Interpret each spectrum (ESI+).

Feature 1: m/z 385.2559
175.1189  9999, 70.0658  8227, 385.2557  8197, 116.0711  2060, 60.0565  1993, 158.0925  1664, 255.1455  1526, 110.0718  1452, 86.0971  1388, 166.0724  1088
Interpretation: Ile-Pro-Arg, CCC(C)C(N)C(=O)N1CCCC1C(=O)NC(CCCN=C(N)N)C(=O)O or a close isomer (C17H32N6O4, [M+H]+). Class: Polypeptides. Observed at 27 s.
Fragment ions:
  385.2557 precursor
  255.1455 C11H19N4O3+ loss of C6H14N2O
  175.1189 C6H15N4O2+
  166.0724 C6H8N5O+
  158.0925 C6H12N3O2+
  116.0711 C5H10NO2+
  110.0718 C5H8N3+
  86.0971 C5H12N+
  70.0658 C4H8N+
Possible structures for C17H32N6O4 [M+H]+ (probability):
  leucylprolylarginine, CC(C)CC(N)C(=O)N1CCCC1C(=O)NC(CCCN=C(N)N)C(=O)O, p=0.26
  Ile-Pro-Arg, CCC(C)C(N)C(=O)N1CCCC1C(=O)NC(CCCN=C(N)N)C(=O)O, p=0.16
  something else, p=0.58

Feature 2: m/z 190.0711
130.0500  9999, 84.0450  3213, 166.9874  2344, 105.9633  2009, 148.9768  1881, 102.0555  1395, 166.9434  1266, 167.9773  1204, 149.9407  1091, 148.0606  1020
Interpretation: Likely formula C7H11NO5 ([M+H]+, ion C7H12NO5+). Observed at 48 s.
Fragment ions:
  148.0606 C5H10NO4+ loss of C2H2O
  130.0500 C5H8NO3+ loss of C2H4O2
  102.0555 C4H8NO2+ loss of C3H4O3
  84.0450 C4H6NO+ loss of C3H6O4
Possible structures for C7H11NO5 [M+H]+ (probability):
  N-acetyl-dl-glutamic acid, CC(=O)NC(CCC(=O)O)C(=O)O, p=0.17
  something else, p=0.83

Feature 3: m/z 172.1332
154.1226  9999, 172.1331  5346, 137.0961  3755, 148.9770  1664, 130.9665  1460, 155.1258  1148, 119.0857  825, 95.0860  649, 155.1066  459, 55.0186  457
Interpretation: Best structure, with high confidence: gabapentin, NCC1(CC(=O)O)CCCCC1 (C9H17NO2, [M+H]+). Observed at 70 s.
Fragment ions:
  172.1331 precursor
  155.1066 C9H15O2+ loss of NH3
  154.1226 C9H16NO+ loss of H2O
  137.0961 C9H13O+ loss of H2O + NH3
  119.0857 C9H11+ loss of 2 H2O + NH3
  95.0860 C7H11+ loss of C2H7NO2
  55.0186 C3H3O+ loss of C6H15NO
Possible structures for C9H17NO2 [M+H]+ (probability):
  gabapentin, NCC1(CC(=O)O)CCCCC1, p=0.94
  something else, p=0.06

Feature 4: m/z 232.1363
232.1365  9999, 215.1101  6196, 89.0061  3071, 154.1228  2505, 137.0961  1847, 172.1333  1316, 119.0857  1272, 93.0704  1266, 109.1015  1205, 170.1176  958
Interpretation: Best ion formula, uncertain: C11H22NO2S+. Observed at 160 s.
Fragment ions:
  232.1365 precursor
  215.1101 C11H19O2S+ loss of NH3
  172.1333 C9H18NO2+ loss of C2H4S
  170.1176 C9H16NO2+ loss of C2H6S
  154.1228 C9H16NO+ loss of C2H6OS
  137.0961 C9H13O+ loss of C2H9NOS
  119.0857 C9H11+ loss of C2H11NO2S
  109.1015 C8H13+ loss of C3H9NO2S
  93.0704 C7H9+ loss of C4H13NO2S
  89.0061 C3H5OS+ loss of C8H17NO

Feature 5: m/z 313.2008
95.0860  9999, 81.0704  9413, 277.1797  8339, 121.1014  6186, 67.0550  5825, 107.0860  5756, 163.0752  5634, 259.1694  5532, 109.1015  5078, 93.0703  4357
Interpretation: Likely formula C17H28O5 ([M+H]+, ion C17H29O5+). Observed at 253 s.
Fragment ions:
  277.1797 C17H25O3+ loss of 2 H2O
  259.1694 C17H23O2+ loss of 3 H2O
  163.0752 C10H11O2+ loss of C7H18O3
  121.1014 C9H13+ loss of C8H16O5
  109.1015 C8H13+
  107.0860 C8H11+
  95.0860 C7H11+
  93.0703 C7H9+
  81.0704 C6H9+
  67.0550 C5H7+

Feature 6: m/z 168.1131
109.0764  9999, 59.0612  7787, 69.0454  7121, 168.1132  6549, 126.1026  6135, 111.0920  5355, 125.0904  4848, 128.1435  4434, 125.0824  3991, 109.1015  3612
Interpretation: The ion is C8H14N3O+. Observed at 493 s.
Fragment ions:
  168.1132 precursor
  126.1026 C6H12N3+ loss of C2H2O
  111.0920 C6H11N2+ loss of C2H3NO
  109.0764 C6H9N2+ loss of C2H5NO
  69.0454 C3H5N2+ loss of C5H9NO
  59.0612 C2H7N2+ loss of C6H7NO

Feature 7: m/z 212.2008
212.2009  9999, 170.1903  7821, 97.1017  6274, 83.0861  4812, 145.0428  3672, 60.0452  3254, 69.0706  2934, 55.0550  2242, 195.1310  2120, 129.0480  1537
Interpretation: The ion is C13H26NO+. Observed at 493 s.
Fragment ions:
  212.2009 precursor
  170.1903 C11H24N+ loss of C2H2O
  97.1017 C7H13+ loss of C6H13NO
  83.0861 C6H11+ loss of C7H15NO
  69.0706 C5H9+ loss of C8H17NO
  60.0452 C2H6NO+ loss of C11H20
  55.0550 C4H7+ loss of C9H19NO

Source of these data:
Species: Homo sapiens
MS platform: Q Exactive
Study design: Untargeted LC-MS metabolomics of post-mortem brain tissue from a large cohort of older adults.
Material: brain tissue
Dataset: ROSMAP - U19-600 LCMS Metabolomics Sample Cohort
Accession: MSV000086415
